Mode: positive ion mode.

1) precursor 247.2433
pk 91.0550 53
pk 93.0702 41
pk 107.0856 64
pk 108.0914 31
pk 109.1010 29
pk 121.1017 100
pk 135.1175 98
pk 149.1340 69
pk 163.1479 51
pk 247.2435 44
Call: Composition C18H31+; not identified further. It comes off at 10.3 min.
Peak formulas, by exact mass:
  91.0550: C7H7+
  93.0702: C7H9+
  107.0856: C8H11+
  109.1010: C8H13+
  121.1017: C9H13+
  135.1175: C10H15+
  149.1340: C11H17+ (loss of C7H14)
  163.1479: C12H19+ (loss of C6H12)
  247.2435: precursor

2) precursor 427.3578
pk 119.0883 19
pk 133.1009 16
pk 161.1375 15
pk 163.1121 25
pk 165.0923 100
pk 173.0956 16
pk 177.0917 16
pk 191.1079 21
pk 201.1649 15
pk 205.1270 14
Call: Composition C29H47O2+; not identified further. It comes off at 12.2 min.
Peak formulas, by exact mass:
  133.1009: C10H13+
  163.1121: C11H15O+
  165.0923: C10H13O2+
  177.0917: C11H13O2+
  191.1079: C12H15O2+
  201.1649: C15H21+
Structure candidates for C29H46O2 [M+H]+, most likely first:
  CC(C)=CCCC(C)=CCCC(C)CCCC1(C)CCc2c(C)c(O)c(C)c(C)c2O1: 0.14
  CC(C)=CCCC(C)CCCC(C)=CCCC1(C)CCc2c(C)c(O)c(C)c(C)c2O1 (in silico): 0.05
  Cc1c(C)c2c(c(C)c1O)CCC(C)(CCCC(C)CC=CC(C)C=CCC(C)C)O2: 0.04
  not listed: 0.77

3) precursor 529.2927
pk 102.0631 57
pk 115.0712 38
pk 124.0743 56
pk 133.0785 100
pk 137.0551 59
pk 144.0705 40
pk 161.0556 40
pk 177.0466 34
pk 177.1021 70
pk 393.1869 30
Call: Not annotated. It comes off at 6.6 min.

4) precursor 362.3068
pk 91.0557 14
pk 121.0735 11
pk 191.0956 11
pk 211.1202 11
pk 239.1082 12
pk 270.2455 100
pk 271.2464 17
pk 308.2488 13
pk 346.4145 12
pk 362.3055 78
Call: Composition C23H40NO2+; not identified further. It comes off at 7.1 min.
Peak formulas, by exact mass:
  91.0557: C7H7+
  270.2455: C16H32NO2+ (loss of C7H8)
  362.3055: precursor

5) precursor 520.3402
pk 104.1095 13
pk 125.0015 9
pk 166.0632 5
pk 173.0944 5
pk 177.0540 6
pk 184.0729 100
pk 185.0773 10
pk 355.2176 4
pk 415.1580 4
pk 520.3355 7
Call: Composition C26H51NO7P+; not identified further. It comes off at 8.8 min.
Peak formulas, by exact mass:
  125.0015: C2H6O4P+
  166.0632: C5H13NO3P+
  184.0729: C9H12O4+•

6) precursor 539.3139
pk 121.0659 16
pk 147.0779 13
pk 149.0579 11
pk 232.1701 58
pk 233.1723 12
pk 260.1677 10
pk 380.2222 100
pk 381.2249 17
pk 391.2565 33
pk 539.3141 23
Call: C31H43N2O6+; most likely C31H42N2O6 as [M+H]+. No structure assigned. Likely class: Carboxylic acids and derivatives. It comes off at 7.8 min.
Peak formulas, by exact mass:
  121.0659: C8H9O+
  147.0779: C5H11N2O3+
  232.1701: C15H22NO+
  380.2222: C24H30NO3+
  539.3141: precursor

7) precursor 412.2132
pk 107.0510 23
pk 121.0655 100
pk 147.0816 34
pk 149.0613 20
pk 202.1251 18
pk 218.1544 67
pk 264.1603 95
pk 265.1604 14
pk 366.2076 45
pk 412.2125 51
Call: Composition C24H30NO5+; not identified further. It comes off at 7.0 min.
Peak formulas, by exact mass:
  121.0655: C8H9O+
  147.0816: C10H11O+
  149.0613: C9H9O2+
  218.1544: C14H20NO+
  264.1603: C15H22NO3+
  265.1604: C19H21O+
  366.2076: C23H28NO3+ (loss of CH2O2)
  412.2125: precursor

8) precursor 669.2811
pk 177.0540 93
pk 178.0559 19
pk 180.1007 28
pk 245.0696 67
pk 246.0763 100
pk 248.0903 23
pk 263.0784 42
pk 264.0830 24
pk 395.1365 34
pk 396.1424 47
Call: Ion C36H40F3N2O7+; neutral C36H39F3N2O7, RDBE 17; structure open. It comes off at 7.2 min.
Peak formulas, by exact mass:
  177.0540: C8H8F3O+
  180.1007: C8H13F3N+

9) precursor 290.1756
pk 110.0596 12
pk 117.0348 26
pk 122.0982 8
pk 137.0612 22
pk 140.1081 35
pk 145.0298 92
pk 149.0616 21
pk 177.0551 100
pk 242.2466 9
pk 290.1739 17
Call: Composition C17H24NO3+; not identified further. It comes off at 7.2 min.
Peak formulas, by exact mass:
  110.0596: C6H8NO+
  117.0348: C8H5O+
  137.0612: C8H9O2+
  140.1081: C8H14NO+
  145.0298: C9H5O2+
  177.0551: C10H9O3+
  290.1739: precursor

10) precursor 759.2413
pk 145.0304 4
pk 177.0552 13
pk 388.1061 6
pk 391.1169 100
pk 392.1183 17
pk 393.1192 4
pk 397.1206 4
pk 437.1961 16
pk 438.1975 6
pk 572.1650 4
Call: Composition C42H40NaO12+; not identified further. Likely class: Diarylheptanoids. It comes off at 8.3 min.
Peak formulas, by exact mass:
  177.0552: C10H9O3+

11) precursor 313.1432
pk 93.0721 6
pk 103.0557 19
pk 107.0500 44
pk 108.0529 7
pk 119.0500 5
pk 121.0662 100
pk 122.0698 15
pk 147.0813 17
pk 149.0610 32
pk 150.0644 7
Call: C19H21O4+; most likely C19H20O4 as [M+H]+. No structure assigned. It comes off at 7.5 min.
Peak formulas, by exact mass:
  103.0557: C8H7+
  107.0500: C7H7O+
  119.0500: C8H7O+
  121.0662: C8H9O+
  147.0813: C10H11O+
  149.0610: C9H9O2+
Structure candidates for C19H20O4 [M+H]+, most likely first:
  O=C(CCc1cccc(O)c1)CC(=O)CCc1cccc(O)c1 (in silico): 0.16
  not listed: 0.84

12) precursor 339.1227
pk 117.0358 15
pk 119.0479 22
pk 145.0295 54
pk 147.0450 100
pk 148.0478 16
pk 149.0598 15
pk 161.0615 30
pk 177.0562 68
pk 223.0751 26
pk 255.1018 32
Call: Formula C20H18O5, ion [M+H]+. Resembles Demethoxycurcumin (COc1cc(C=CC(=O)CC(=O)C=Cc2ccc(O)cc2)ccc1O) but not peak for peak; possibly an isomer. Class: Diarylheptanoids. It comes off at 8.2 min.
Peak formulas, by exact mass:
  145.0295: C9H5O2+
  147.0450: C9H7O2+
  149.0598: C9H9O2+
  161.0615: C10H9O2+
  177.0562: C10H9O3+
  223.0751: C15H11O2+
  255.1018: C16H15O3+ (loss of C4H4O2)

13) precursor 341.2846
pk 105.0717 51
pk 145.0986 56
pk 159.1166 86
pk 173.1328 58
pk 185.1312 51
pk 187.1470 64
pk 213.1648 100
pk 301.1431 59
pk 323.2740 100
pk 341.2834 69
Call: Composition C24H37O+; not identified further. Likely class: Steroids and steroid derivatives. It comes off at 10.0 min.
Peak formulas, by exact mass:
  159.1166: C12H15+
  173.1328: C13H17+
  213.1648: C16H21+
  323.2740: C24H35+ (loss of H2O)
  341.2834: precursor

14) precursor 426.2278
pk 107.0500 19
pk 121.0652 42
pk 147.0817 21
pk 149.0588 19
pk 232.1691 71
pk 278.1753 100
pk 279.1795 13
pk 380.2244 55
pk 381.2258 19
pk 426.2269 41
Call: Composition C25H32NO5+; not identified further. It comes off at 7.4 min.
Peak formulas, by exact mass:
  107.0500: C7H7O+
  121.0652: C8H9O+
  147.0817: C10H11O+
  278.1753: C16H24NO3+
  380.2244: C24H30NO3+ (loss of CH2O2)
  426.2269: precursor

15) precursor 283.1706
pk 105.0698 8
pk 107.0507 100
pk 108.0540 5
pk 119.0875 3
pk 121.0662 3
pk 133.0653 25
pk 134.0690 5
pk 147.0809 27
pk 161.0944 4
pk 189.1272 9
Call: Composition C19H23O2+; not identified further. It comes off at 6.9 min.
Peak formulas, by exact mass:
  105.0698: C8H9+
  107.0507: C7H7O+
  133.0653: C9H9O+
  147.0809: C10H11O+
  189.1272: C13H17O+ (loss of C6H6O)
Structure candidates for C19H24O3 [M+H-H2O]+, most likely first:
  Centrolobol, Oc1ccc(CCCCC(O)CCc2ccc(O)cc2)cc1: 0.10
  not listed: 0.90

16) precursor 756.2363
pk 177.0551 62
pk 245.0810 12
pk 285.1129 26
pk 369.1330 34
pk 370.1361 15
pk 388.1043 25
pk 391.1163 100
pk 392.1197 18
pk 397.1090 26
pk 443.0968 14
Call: No confident match or formula. It comes off at 8.0 min.

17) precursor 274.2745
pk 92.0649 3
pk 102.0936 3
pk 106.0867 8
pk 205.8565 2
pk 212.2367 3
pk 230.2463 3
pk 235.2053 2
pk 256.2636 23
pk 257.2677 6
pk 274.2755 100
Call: Composition C16H36NO2+; not identified further. It comes off at 7.0 min.
Peak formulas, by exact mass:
  106.0867: C4H12NO2+
  256.2636: C16H34NO+ (loss of H2O)
  274.2755: precursor
Structure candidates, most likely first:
  Palmitic acid, CCCCCCCCCCCCCCCC(=O)O as [M+NH4]+: 0.20
  Lauryldiethanolamine, CCCCCCCCCCCCN(CCO)CCO as [M+H]+: 0.05
  not listed: 0.75

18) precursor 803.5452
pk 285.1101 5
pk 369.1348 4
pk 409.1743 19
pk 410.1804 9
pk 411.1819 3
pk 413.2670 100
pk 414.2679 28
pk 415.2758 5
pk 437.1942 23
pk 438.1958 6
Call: Composition C48H76NaO8+; not identified further. Likely class: Steroids and steroid derivatives. It comes off at 7.9 min.
Peak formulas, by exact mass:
  285.1101: C15H18NaO4+
  413.2670: C24H38NaO4+

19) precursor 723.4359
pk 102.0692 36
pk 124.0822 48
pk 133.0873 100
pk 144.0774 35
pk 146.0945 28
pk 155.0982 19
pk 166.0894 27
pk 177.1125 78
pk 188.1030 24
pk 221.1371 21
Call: [M+H]+ of C32H66O17: HO-PEG16-OH, OCCOCCOCCOCCOCCOCCOCCOCCOCCOCCOCCOCCOCCOCCOCCOCCO, or an isomer much like it. It comes off at 6.6 min.
Peak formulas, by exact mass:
  133.0873: C6H13O3+
  177.1125: C8H17O4+
Structure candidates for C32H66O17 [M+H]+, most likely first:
  HO-PEG16-OH, OCCOCCOCCOCCOCCOCCOCCOCCOCCOCCOCCOCCOCCOCCOCCOCCO: 0.45
  not listed: 0.55

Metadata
Species: Homo sapiens
Acquired on: maXis
Study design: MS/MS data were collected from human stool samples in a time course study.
Material: stool
Method: maXis instrument, MS/MS
Study: Human Stool Study from Human Stool
